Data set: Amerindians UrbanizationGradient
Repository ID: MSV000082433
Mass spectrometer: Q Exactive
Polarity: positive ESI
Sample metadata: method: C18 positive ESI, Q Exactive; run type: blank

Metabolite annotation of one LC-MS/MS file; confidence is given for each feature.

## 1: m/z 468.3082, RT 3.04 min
major (above 40% of base peak): [110.071 [C5H8N3+], 156.077 [C6H10N3O2+], 468.308 [C24H42N3O6+ precursor]]
moderate (10-40%): [344.174]
minor (below 10%): [84.081, 95.060 [C5H7N2+], 180.103 [C10H14NO2+], 343.166, 422.305]
Annotation: Likely formula C24H41N3O6 ([M+H]+, ion C24H42N3O6+). Likely class: Carboxylic acids and derivatives. (p = 0.95)

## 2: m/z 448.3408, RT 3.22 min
major (above 40% of base peak): [180.102 [C10H14NO2+], 430.332 [C27H44NO3+ loss of H2O]]
moderate (10-40%): [81.070 [C6H9+], 126.092 [C7H12NO+], 431.334]
minor (below 10%): [69.070 [C5H9+], 83.086 [C6H11+], 85.065 [C5H9O+], 93.070 [C7H9+], 95.085 [C7H11+], 99.081 [C6H11O+], 107.086 [C8H11+], 110.072, 125.096 [C8H13O+], 128.070 [C6H10NO2+], 133.101 [C10H13+], 145.101 [C11H13+], 149.096 [C10H13O+], 156.077, 181.104, 429.257, 448.338 [C27H46NO4+ precursor]]
Annotation: Tentative composition C27H46NO4+. (p = 0.50)

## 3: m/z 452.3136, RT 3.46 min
major (above 40% of base peak): [110.071 [C5H8N3+], 452.313 [C24H42N3O5+ precursor]]
moderate (10-40%): [156.077 [C6H10N3O2+], 406.307 [C23H40N3O3+ loss of CH2O2]]
minor (below 10%): [81.070 [C6H9+], 83.061 [C4H7N2+], 83.086, 95.060 [C5H7N2+], 95.086 [C7H11+], 99.081 [C6H11O+], 112.087 [C5H10N3+], 126.091, 180.102 [C10H14NO2+], 325.153, 326.158, 399.292, 408.323]
Annotation: Likely formula C24H41N3O5 ([M+H]+, ion C24H42N3O5+). Likely class: Carboxylic acids and derivatives. (p = 0.91).
Candidates for C24H41N3O5 [M+H]+, with the chance of each: O=C(O)CCCCCCCCCCCCCCCCC(=O)NC(Cc1cnc[nH]1)C(=O)O (in silico), p=0.12 | O=C(CCCCCCCC1OC1CCCCCCCCO)NC(Cc1cnc[nH]1)C(=O)O (in silico), p=0.04 | something else, p=0.84

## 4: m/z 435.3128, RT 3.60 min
major (above 40% of base peak): [95.086 [C7H11+], 161.133 [C12H17+], 363.268 [C26H35O+ loss of H8O4], 381.279 [C26H37O2+ loss of 3 H2O], 399.290 [C26H39O3+ loss of 2 H2O]]
moderate (10-40%): [81.070 [C6H9+], 93.070 [C7H9+], 107.086 [C8H11+], 109.101 [C8H13+], 113.096 [C7H13O+], 119.086 [C9H11+], 121.101, 133.101 [C10H13+], 135.117 [C10H15+], 169.102 [C13H13+], 211.148 [C16H19+], 237.164 [C18H21+], 251.180, 255.175, 269.190, 345.258 [C26H33+ loss of H10O5], 417.302 [C26H41O4+ loss of H2O]]
Annotation: Composition C26H43O5+; not identified further. Likely class: Steroids and steroid derivatives. (p = 0.95)

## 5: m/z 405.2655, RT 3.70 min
major (above 40% of base peak): [81.070 [C6H9+], 145.102 [C11H13+], 351.232 [C24H31O2+ loss of 3 H2O], 369.245 [C24H33O3+ loss of 2 H2O], 387.253]
moderate (10-40%): [67.055, 93.070 [C7H9+], 95.086 [C7H11+], 107.086 [C8H11+], 123.080 [C8H11O+], 123.117, 125.096, 131.086 [C10H11+], 159.117 [C12H15+], 161.133 [C12H17+], 185.132 [C14H17+], 227.145, 239.144, 243.138 [C16H19O2+], 323.237 [C23H31O+ loss of CH6O4], 333.220, 405.270]
Annotation: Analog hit: 12-Ketolithocholic acid | CC(CCC(=O)O)C1CCC2C3CCC4CC(O)CCC4(C)C3CC(=O)C12C | [M+H]+ | delta +13.9793 | +O -H2. Likely C24H36O5, observed as [M+H]+. Treat the relationship as a lead only.

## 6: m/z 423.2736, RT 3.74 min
major (above 40% of base peak): [81.070 [C6H9+], 95.086 [C7H11+], 107.086 [C8H11+]]
moderate (10-40%): [67.055 [C5H7+], 69.070 [C5H9+], 83.086 [C6H11+], 85.065 [C5H9O+], 93.070 [C7H9+], 99.080 [C6H11O+], 109.101 [C8H13+], 119.085 [C9H11+], 121.101, 123.117 [C9H15+], 133.101 [C10H13+], 137.060 [C8H9O2+], 149.097 [C10H13O+], 159.117 [C12H15+], 161.133 [C12H17+], 173.117 [C9H17O3+], 189.112 [C9H17O4+], 277.216 [C18H29O2+], 387.257]
Annotation: Composition C24H39O6+; not identified further. (p = 1.00)

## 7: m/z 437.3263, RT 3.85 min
major (above 40% of base peak): [95.086 [C7H11+], 113.096 [C7H13O+], 213.164 [C16H21+], 365.284 [C26H37O+ loss of H8O4], 383.295 [C26H39O2+ loss of 3 H2O], 401.306 [C26H41O3+ loss of 2 H2O]]
moderate (10-40%): [69.070 [C5H9+], 81.070 [C6H9+], 105.070 [C8H9+], 107.086 [C8H11+], 119.085 [C9H11+], 121.101, 131.086 [C10H11+], 133.101 [C10H13+], 145.102 [C11H13+], 147.117 [C11H15+], 157.101 [C12H13+], 159.117 [C12H15+], 175.148 [C13H19+], 231.174 [C16H23O+], 239.179 [C18H23+], 347.273 [C26H35+ loss of H10O5]]
Annotation: Likely formula C26H44O5 ([M+H]+, ion C26H45O5+). Likely class: Steroids and steroid derivatives. (p = 0.78)

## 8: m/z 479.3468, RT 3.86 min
major (above 40% of base peak): [105.066 [C3H9N2O2+], 443.326 [C27H43N2O3+ loss of 2 H2O], 461.337 [C27H45N2O4+ loss of H2O]]
moderate (10-40%): [69.070 [C5H9+], 81.070 [C6H9+], 88.039 [C3H6NO2+], 95.085 [C7H11+], 99.080 [C6H11O+], 107.086 [C8H11+], 109.101 [C8H13+], 133.102 [C10H13+], 161.132 [C12H17+], 321.258 [C24H33+], 426.301 [C27H40NO3+ loss of 2 H2O + NH3], 479.348 [C27H47N2O5+ precursor]]
minor (below 10%): [83.086 [C6H11+], 85.065 [C5H9O+], 121.101, 131.085 [C10H11+], 145.101 [C11H13+], 159.117 [C12H15+], 339.269 [C24H35O+]]
Annotation: Likely formula C27H46N2O5 ([M+H]+, ion C27H47N2O5+). Likely class: Steroids and steroid derivatives. (p = 0.77)

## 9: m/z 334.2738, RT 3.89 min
major (above 40% of base peak): [334.274 [C21H36NO2+ precursor]]
moderate (10-40%): [58.066 [C3H8N+], 91.054 [C7H7+], 242.211 [C14H28NO2+ loss of C7H8]]
minor (below 10%): [69.070, 81.070 [C6H9+], 83.086 [C6H11+], 92.058, 93.070 [C7H9+], 95.085 [C7H11+], 99.081, 107.086 [C8H11+], 109.102 [C8H13+], 113.096, 119.086, 123.117, 131.085, 166.087, 187.112, 211.148, 219.009, 243.214]
Annotation: Likely formula C21H36NO2 ([M]+, ion C21H36NO2+). Likely class: Benzene and substituted derivatives. (p = 0.91).
Candidates for C21H36NO2 [M]+, with the chance of each: C[N+](C)(CCCCCCCCCCCC(=O)O)Cc1ccccc1 (in silico), p=0.22 | something else, p=0.78

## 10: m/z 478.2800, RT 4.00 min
major (above 40% of base peak): [81.034 [C5H5O+], 81.070 [C6H9+], 86.097, 95.086 [C7H11+], 119.086 [C9H11+], 135.080 [C9H11O+], 157.101 [C12H13+], 171.117 [C13H15+], 273.185 [C18H25O2+], 303.159 [C18H23O4+], 355.228 [C23H31O3+], 425.232 [C26H33O5+ loss of 2 H2O + NH3], 441.382, 442.386, 459.394]
moderate (10-40%): [121.101, 145.102 [C11H13+], 161.133 [C12H17+], 187.148 [C14H19+], 217.123 [C14H17O2+], 257.155 [C17H21O2+], 460.398]
Annotation: Composition C26H40NO7+; not identified further. (p = 0.95)

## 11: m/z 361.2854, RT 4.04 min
major (above 40% of base peak): [72.081 [C4H10N+], 344.259 [C22H34NO2+ loss of NH3], 361.284 [C22H37N2O2+ precursor]]
moderate (10-40%): [67.055 [C5H7+], 69.034 [C4H5O+], 69.070 [C5H9+], 81.070 [C6H9+], 107.086 [C8H11+], 109.101 [C8H13+], 147.081 [C10H11O+], 161.096 [C11H13O+], 163.075 [C10H11O2+], 175.076 [C11H11O2+], 203.106 [C13H15O2+], 227.180 [C17H23+], 245.191 [C17H25O+], 273.185 [C18H25O2+ loss of C4H12N2], 290.212 [C18H28NO2+ loss of C4H9N]]
minor (below 10%): [119.085 [C9H11+], 151.075 [C9H11O2+], 185.132 [C14H17+], 255.173]
Annotation: Composition C22H37N2O2+; not identified further. (p = 0.99)

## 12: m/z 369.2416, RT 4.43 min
major (above 40% of base peak): [323.237 [C23H31O+ loss of CH2O2], 369.243 [C24H33O3+ precursor]]
moderate (10-40%): [81.070 [C6H9+], 83.049 [C5H7O+], 93.070 [C7H9+], 95.086 [C7H11+], 97.065 [C6H9O+], 105.070 [C8H9+], 107.086 [C8H11+], 109.065 [C7H9O+], 109.102 [C8H13+], 133.101 [C10H13+], 135.117 [C10H15+], 145.101 [C11H13+], 147.117 [C11H15+], 161.133 [C12H17+], 199.148 [C15H19+], 209.132 [C16H17+], 213.164 [C16H21+], 305.223, 351.231 [C24H31O2+ loss of H2O]]
minor (below 10%): [119.086 [C9H11+]]
Annotation: Composition C24H33O3+; not identified further. Likely class: Steroids and steroid derivatives. (p = 1.00)
